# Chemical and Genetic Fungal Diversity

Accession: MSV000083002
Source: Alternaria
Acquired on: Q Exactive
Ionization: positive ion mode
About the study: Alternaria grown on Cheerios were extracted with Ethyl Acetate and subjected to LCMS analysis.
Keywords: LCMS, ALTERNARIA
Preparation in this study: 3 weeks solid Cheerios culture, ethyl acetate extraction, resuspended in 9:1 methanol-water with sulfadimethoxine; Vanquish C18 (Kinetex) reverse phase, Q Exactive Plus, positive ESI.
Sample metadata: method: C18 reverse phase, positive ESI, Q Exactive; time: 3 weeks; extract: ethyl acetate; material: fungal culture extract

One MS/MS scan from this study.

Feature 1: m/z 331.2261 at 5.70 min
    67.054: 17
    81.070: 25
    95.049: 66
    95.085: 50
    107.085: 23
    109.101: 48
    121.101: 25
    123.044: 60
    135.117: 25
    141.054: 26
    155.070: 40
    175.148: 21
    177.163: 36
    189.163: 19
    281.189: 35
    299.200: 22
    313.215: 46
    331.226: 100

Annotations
1 (331.2261): Ion formula C21H31O3+; adduct and structure open.
Assigned peaks: 331.226 = precursor; 313.215 = C21H29O2+; 299.200 = C20H27O2+; 281.189 = C20H25O+; 189.163 = C14H21+; 177.163 = C13H21+; 175.148 = C13H19+; 155.070 = C8H11O3+; 141.054 = C7H9O3+; 135.117 = C10H15+; 123.044 = C7H7O2+; 121.101 = C9H13+; 109.101 = C8H13+; 107.085 = C8H11+; 95.085 = C7H11+; 95.049 = C6H7O+; 81.070 = C6H9+; 67.054 = C5H7+
